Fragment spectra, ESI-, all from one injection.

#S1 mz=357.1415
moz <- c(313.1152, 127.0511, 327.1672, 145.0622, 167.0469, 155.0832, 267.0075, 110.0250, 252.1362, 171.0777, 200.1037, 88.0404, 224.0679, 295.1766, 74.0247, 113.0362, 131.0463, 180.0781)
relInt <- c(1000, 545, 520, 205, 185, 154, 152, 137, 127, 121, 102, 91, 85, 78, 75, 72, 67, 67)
ion <- c("C12H17N4O6- (C2H4O lost)", "C5H7N2O2-", NA, "C5H9N2O3-", "C7H7N2O3-", "C7H11N2O2-", NA, "C5H4NO2-", "C12H18N3O3-", "C7H11N2O3-", "C8H14N3O3-", "C3H6NO2-", "C9H10N3O4-", NA, "C2H4NO2-", "C4H5N2O2-", "C4H7N2O3-", "C8H10N3O2-")
ID: C14H21N4O7-; most likely C14H22N4O7 as [M-H]-. No structure assigned. Estimated probability 0.94. It comes off at 88 s. Energy setting: 30.
Structure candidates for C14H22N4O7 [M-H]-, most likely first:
- CC(NC(=O)C(NC(=O)CNC(=O)C1CCC(=O)N1)C(C)O)C(=O)O (in silico): 0.14
- CC(NC(=O)CNC(=O)C(NC(=O)C1CCC(=O)N1)C(C)O)C(=O)O (in silico): 0.03
- none of these: 0.83

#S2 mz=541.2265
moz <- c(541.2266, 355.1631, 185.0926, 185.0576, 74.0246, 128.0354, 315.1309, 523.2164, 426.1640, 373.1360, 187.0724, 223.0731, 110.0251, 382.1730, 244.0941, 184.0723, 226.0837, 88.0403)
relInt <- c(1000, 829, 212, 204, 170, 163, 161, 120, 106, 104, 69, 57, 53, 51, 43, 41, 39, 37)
ion <- c("C22H33N6O10- (precursor)", "C15H23N4O6-", "C8H13N2O3-", NA, "C2H4NO2-", "C5H6NO3-", "C12H19N4O6-", "C22H31N6O9- (H2O lost)", "C17H24N5O8-", "C14H21N4O8-", "C7H11N2O4-", NA, "C5H4NO2-", "C16H24N5O6-", "C9H14N3O5-", "C7H10N3O3-", "C9H12N3O4-", "C3H6NO2-")
ID: Composition C22H33N6O10-; not identified further. Estimated probability 0.99. It comes off at 89 s. Energy setting: 30.

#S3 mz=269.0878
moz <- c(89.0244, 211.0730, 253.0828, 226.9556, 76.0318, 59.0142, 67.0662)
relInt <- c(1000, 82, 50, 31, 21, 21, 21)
ion <- c("C3H5O3-", NA, NA, NA, NA, NA, NA)
ID: Composition C9H17O9-; not identified further. Estimated probability 0.99. It comes off at 88 s. Energy setting: 30.

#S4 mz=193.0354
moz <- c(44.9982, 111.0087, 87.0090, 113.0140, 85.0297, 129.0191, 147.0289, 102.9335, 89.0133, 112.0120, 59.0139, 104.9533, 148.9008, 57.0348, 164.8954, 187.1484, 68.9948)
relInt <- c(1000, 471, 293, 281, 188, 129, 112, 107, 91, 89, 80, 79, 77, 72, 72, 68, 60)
ion <- c("CHO2-", "C5H3O3- (CH6O4 lost)", "C3H3O3-", NA, "C4H5O2-", "C5H5O4- (CH2O2 + H2O lost)", "C5H7O5- (CH2O2 lost)", NA, NA, NA, "C2H3O2-", NA, NA, "C3H5O-", NA, NA, NA)
ID: Composition C6H9O7-; not identified further. Estimated probability 1.00. It comes off at 88 s. Energy setting: 30.

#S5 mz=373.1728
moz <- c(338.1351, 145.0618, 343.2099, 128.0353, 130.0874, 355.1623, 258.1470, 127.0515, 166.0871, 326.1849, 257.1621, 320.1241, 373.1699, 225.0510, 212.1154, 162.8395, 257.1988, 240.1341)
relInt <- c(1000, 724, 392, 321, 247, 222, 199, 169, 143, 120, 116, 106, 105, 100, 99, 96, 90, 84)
ion <- c("C15H20N3O6- (H2O + NH3 lost)", "C5H9N2O3-", NA, "C5H6NO3-", "C6H12NO2-", "C15H23N4O6- (H2O lost)", NA, "C5H7N2O2-", "C9H12NO2-", NA, "C11H21N4O3-", NA, "C15H25N4O7- (precursor)", "C9H9N2O5-", NA, NA, "C12H25N4O2-", NA)
ID: Composition C15H25N4O7-; not identified further. Class: Polypeptides. Estimated probability 1.00. It comes off at 86 s. Energy setting: 30.

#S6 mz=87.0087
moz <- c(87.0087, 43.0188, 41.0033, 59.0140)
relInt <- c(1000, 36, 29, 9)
ion <- c("C3H3O3- (precursor)", "C2H3O- (CO2 lost)", "C2HO- (CH2O2 lost)", "C2H3O2- (CO lost)")
ID: Composition C3H3O3-; not identified further. Estimated probability 1.00. It comes off at 88 s. Energy setting: 30.

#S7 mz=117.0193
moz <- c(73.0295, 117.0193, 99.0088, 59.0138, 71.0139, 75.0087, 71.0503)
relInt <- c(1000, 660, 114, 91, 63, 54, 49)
ion <- c("C3H5O2- (CO2 lost)", "C4H5O4- (precursor)", "C4H3O3- (H2O lost)", "C2H3O2- (C2H2O2 lost)", "C3H3O2- (CH2O2 lost)", "C2H3O3- (C2H2O lost)", NA)
ID: Composition C4H5O4-; not identified further. Estimated probability 1.00. It comes off at 89 s. Energy setting: 30.

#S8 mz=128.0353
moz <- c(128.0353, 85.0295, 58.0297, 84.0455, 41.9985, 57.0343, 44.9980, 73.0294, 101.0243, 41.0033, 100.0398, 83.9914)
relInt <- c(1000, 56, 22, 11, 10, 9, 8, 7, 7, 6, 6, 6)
ion <- c("C5H6NO3- (precursor)", "C4H5O2- (HNCO lost)", "C2H4NO- (C3H2O2 lost)", "C4H6NO- (CO2 lost)", "CNO- (C4H6O2 lost)", "C3H5O- (C2HNO2 lost)", "CHO2- (C4H5NO lost)", "C3H5O2- (C2HNO lost)", "C4H5O3- (HCN lost)", "C2HO- (C3H5NO2 lost)", "C4H6NO2- (CO lost)", NA)
ID: Composition C5H6NO3-; not identified further. Possibly formed in the source. Estimated probability 1.00. It comes off at 88 s. Energy setting: 30.

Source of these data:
Organism or sample type: Lacticaseibacillus casei
Mass spectrometer: Thermo Orbitrap Exploris 120
Preparation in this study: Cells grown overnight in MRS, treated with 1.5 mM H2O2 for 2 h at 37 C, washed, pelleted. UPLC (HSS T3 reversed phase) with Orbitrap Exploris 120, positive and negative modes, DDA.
Sample metadata: treatment: hydrogen peroxide oxidative stress; method: negative ion mode, reversed phase; genotype: wild type; time: 2 hours; medium: MRS; material: bacterial cells; dose: 1.5 mM
Study: Study on the metabolic pathways of evolutionary Lacticaseibacillus casei and wild-type Lacticaseibacillus casei under oxidative stress
Repository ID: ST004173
